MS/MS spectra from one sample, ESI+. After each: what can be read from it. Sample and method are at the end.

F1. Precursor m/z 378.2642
83.0857 100 C6H11+
378.2646 94 C22H36NO4+ (precursor)
81.0701 89 C6H9+
332.2223 64 C20H30NO3+ (C2H6O lost)
252.1840 60
70.0736 55
253.1923 47
125.0963 42 C8H13O+
97.1014 41 C7H13+
292.1902 38 C17H26NO3+ (C5H10O lost)
107.0856 35 C8H11+
294.2303 30
125.1325 29 C9H17+
254.1985 27
79.0545 27 C6H7+
251.1814 27
109.1012 26 C8H13+
95.0856 25 C7H11+
304.2271 24 C19H30NO2+ (C3H6O2 lost)
183.1170 22 C14H15+ (C8H21NO4 lost)
93.0701 22 C7H9+
84.0890 21
217.1440 20 C11H21O4+ (C11H15N lost)
157.1016 19 C12H13+
82.0733 17
184.1204 17
105.0700 15 C8H9+
360.2540 15 C22H34NO3+ (H2O lost)
-> Composition C22H36NO4+; not identified further. (p = 0.91). RT 12.7 min.

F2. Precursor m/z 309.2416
81.0700 100 C6H9+
277.2158 97 C18H29O2+ (CH4O lost)
93.0699 85 C7H9+
95.0856 75 C7H11+
309.2436 74 C19H33O3+ (precursor)
107.0856 70 C8H11+
291.1944 60
109.1012 55 C8H13+
79.0544 55 C6H7+
121.1012 49 C9H13+ (C10H20O3 lost)
105.0700 47 C8H9+
91.0543 44 C7H7+
97.0649 41 C6H9O+
119.0856 40 C9H11+ (C10H22O3 lost)
125.0961 38 C8H13O+ (C11H20O2 lost)
133.1012 34 C10H13+ (C9H20O3 lost)
97.1012 32 C7H13+
147.1169 30 C11H15+ (C8H18O3 lost)
263.2000 30 C17H27O2+ (C2H6O lost)
135.1167 28 C10H15+ (C9H18O3 lost)
95.0493 28 C6H7O+
83.0856 26 C6H11+
99.0804 23 C6H11O+
151.1117 22 C10H15O+ (C9H18O2 lost)
131.0855 21 C10H11+ (C9H22O3 lost)
71.0858 19 C5H11+
161.1325 19 C12H17+ (C7H16O3 lost)
149.1328 18 C11H17+ (C8H16O3 lost)
-> Composition C19H33O3+; not identified further. Likely class: Fatty Acyls. (p = 1.00). RT 12.6 min.

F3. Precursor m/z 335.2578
335.2588 100 C21H35O3+ (precursor)
81.0701 82 C6H9+
95.0856 68 C7H11+
93.0700 59 C7H9+
79.0545 48 C6H7+
105.0700 43 C8H9+
73.0651 42 C4H9O+
91.0543 42 C7H7+
119.0856 38 C9H11+
107.0856 35 C8H11+
109.1012 32 C8H13+
133.1012 32 C10H13+
121.0649 31 C8H9O+
121.1014 31 C9H13+
135.1171 29 C10H15+
289.1801 27
147.1169 25 C11H15+ (C10H20O3 lost)
131.0857 24 C10H11+
159.0806 24 C11H11O+ (C10H24O2 lost)
145.1013 23 C11H13+ (C10H22O3 lost)
87.0806 21 C5H11O+
85.0650 20 C5H9O+
159.1168 18 C12H15+ (C9H20O3 lost)
99.0805 18 C6H11O+
117.0700 18 C9H9+
97.1013 16 C7H13+
109.0648 15 C7H9O+
83.0857 15 C6H11+
-> Composition C21H35O3+; not identified further. (p = 1.00). RT 12.8 min.

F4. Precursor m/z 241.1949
241.1953 100 C18H25+ (precursor)
81.0701 38 C6H9+ (C12H16 lost)
185.1328 28 C14H17+ (C4H8 lost)
93.0700 28 C7H9+ (C11H16 lost)
171.1169 26 C13H15+ (C5H10 lost)
149.1326 26 C11H17+ (C7H8 lost)
199.1482 24 C15H19+ (C3H6 lost)
159.1169 22 C12H15+ (C6H10 lost)
131.0856 20 C10H11+ (C8H14 lost)
173.1328 20 C13H17+ (C5H8 lost)
143.0856 20 C11H11+ (C7H14 lost)
129.0700 19 C10H9+ (C8H16 lost)
157.1014 19 C12H13+ (C6H12 lost)
117.0699 17 C9H9+ (C9H16 lost)
107.0856 16 C8H11+ (C10H14 lost)
79.0545 13 C6H7+ (C12H18 lost)
95.0855 11 C7H11+ (C11H14 lost)
91.0543 11 C7H7+ (C11H18 lost)
133.1013 9 C10H13+ (C8H12 lost)
121.1012 9 C9H13+ (C9H12 lost)
135.1170 9 C10H15+ (C8H10 lost)
195.1382 9
105.0700 8 C8H9+ (C10H16 lost)
147.1169 7 C11H15+ (C7H10 lost)
83.0857 7 C6H11+ (C12H14 lost)
85.0650 7
177.1277 7
97.0649 6
-> Composition C18H25+; not identified further. (p = 0.99). RT 12.6 min.

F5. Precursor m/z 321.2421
275.2003 100 C18H27O2+ (C2H6O lost)
321.2422 65 C20H33O3+ (precursor)
107.0856 59 C8H11+
81.0701 45 C6H9+
151.1119 41 C10H15O+ (C10H18O2 lost)
93.0699 37 C7H9+
105.0699 36 C8H9+
119.0856 35 C9H11+
133.1013 34 C10H13+ (C10H20O3 lost)
95.0856 34 C7H11+
79.0545 34 C6H7+
149.0962 31 C10H13O+ (C10H20O2 lost)
91.0543 27 C7H7+
145.1013 25 C11H13+ (C9H20O3 lost)
109.1013 25 C8H13+
125.0962 24 C8H13O+ (C12H20O2 lost)
131.0856 23 C10H11+ (C10H22O3 lost)
95.0491 22 C6H7O+
257.1897 22 C18H25O+ (C2H8O2 lost)
147.1168 20 C11H15+ (C9H18O3 lost)
97.1013 20 C7H13+
159.1169 20 C12H15+ (C8H18O3 lost)
121.1013 20 C9H13+
135.0804 15 C9H11O+ (C11H22O2 lost)
177.1275 13 C12H17O+ (C8H16O2 lost)
97.0649 13 C6H9O+
83.0857 12 C6H11+
163.1119 12 C11H15O+ (C9H18O2 lost)
-> Composition C20H33O3+; not identified further. (p = 1.00). RT 12.6 min.

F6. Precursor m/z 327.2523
277.2160 100 C18H29O2+ (CH6O2 lost)
81.0701 81 C6H9+
95.0856 74 C7H11+
309.2422 72 C19H33O3+ (H2O lost)
93.0700 68 C7H9+
295.2210 54
109.1014 54 C8H13+
107.0856 48 C8H11+
95.0493 42 C6H7O+
119.0858 41 C9H11+
79.0545 40 C6H7+
133.1012 40 C10H13+ (C9H22O4 lost)
121.1011 35 C9H13+
105.0700 35 C8H9+
165.1276 34 C11H17O+ (C8H18O3 lost)
91.0543 33 C7H7+
97.1013 31 C7H13+
147.1171 30 C11H15+ (C8H20O4 lost)
83.0856 29 C6H11+
135.1170 27 C10H15+ (C9H20O4 lost)
139.1118 26 C9H15O+ (C10H20O3 lost)
97.0648 22 C6H9O+
161.1326 22 C12H17+ (C7H18O4 lost)
249.2210 21 C17H29O+ (C2H6O3 lost)
123.1168 18 C9H15+
151.1121 18 C10H15O+ (C9H20O3 lost)
125.0962 18 C8H13O+
231.2111 18 C17H27+ (C2H8O4 lost)
-> Likely formula C19H34O4 ([M+H]+, ion C19H35O4+). (p = 0.92). RT 12.7 min.

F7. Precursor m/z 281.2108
81.0701 100 C6H9+
235.1694 94 C15H23O2+ (C2H6O lost)
109.0649 89 C7H9O+ (C10H20O2 lost)
79.0544 33 C6H7+
107.0856 32 C8H11+ (C9H18O3 lost)
93.0699 30 C7H9+ (C10H20O3 lost)
95.0856 30 C7H11+ (C10H18O3 lost)
83.0493 27 C5H7O+ (C12H22O2 lost)
119.0856 26 C9H11+ (C8H18O3 lost)
125.0598 24 C7H9O2+ (C10H20O lost)
133.1013 24 C10H13+ (C7H16O3 lost)
179.1431 23 C12H19O+ (C5H10O2 lost)
121.1012 18 C9H13+ (C8H16O3 lost)
91.0542 17 C7H7+ (C10H22O3 lost)
109.1013 17 C8H13+ (C9H16O3 lost)
123.0805 16 C8H11O+ (C9H18O2 lost)
189.1638 15 C14H21+ (C3H8O3 lost)
105.0699 15 C8H9+ (C9H20O3 lost)
199.1485 12 C15H19+ (C2H10O3 lost)
111.0805 12 C7H11O+ (C10H18O2 lost)
125.0961 11 C8H13O+ (C9H16O2 lost)
217.1599 11 C15H21O+ (C2H8O2 lost)
175.1483 9 C13H19+ (C4H10O3 lost)
83.0857 9 C6H11+ (C11H18O3 lost)
137.0961 8 C9H13O+ (C8H16O2 lost)
95.0492 7 C6H7O+ (C11H22O2 lost)
135.1169 7 C10H15+ (C7H14O3 lost)
147.1169 7 C11H15+ (C6H14O3 lost)
-> Likely formula C17H28O3 ([M+H]+, ion C17H29O3+). (p = 0.89). RT 12.7 min.

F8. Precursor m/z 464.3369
464.3375 100 C27H46NO5+ (precursor)
154.1228 16 C9H16NO+
95.0492 15 C6H7O+
172.1332 12 C9H18NO2+
81.0701 10 C6H9+
109.1012 9 C8H13+
79.0545 8 C6H7+
107.0856 7 C8H11+
93.0700 7 C7H9+
97.1013 6 C7H13+
91.0542 6 C7H7+
125.0963 6 C8H13O+
119.0856 5 C9H11+
95.0855 5 C7H11+
149.0963 5 C10H13O+
105.0700 4 C8H9+
163.1119 4 C11H15O+
83.0857 4 C6H11+
446.3300 3
275.2007 3 C18H27O2+ (C9H19NO3 lost)
292.2269 3 C18H30NO2+ (C9H16O3 lost)
223.1329 3 C13H19O3+
147.1170 3 C11H15+
133.1014 3 C10H13+
145.1010 3 C11H13+
121.1015 3 C9H13+
81.0336 3 C5H5O+
447.3495 2
-> Ion formula probably C27H46NO5+. (p = 0.74). RT 12.6 min.

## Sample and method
Source: Solanum lycopersicum
Instrument: Q Exactive
Preparation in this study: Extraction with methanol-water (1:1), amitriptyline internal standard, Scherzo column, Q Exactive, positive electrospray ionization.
Material: Seedling
Method: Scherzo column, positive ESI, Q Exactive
Time: 1 days post planting
Extract: methanol-water (1:1)
Study: Tomato Endophyte Positive Mode
Tags: Tomato, Endophyte
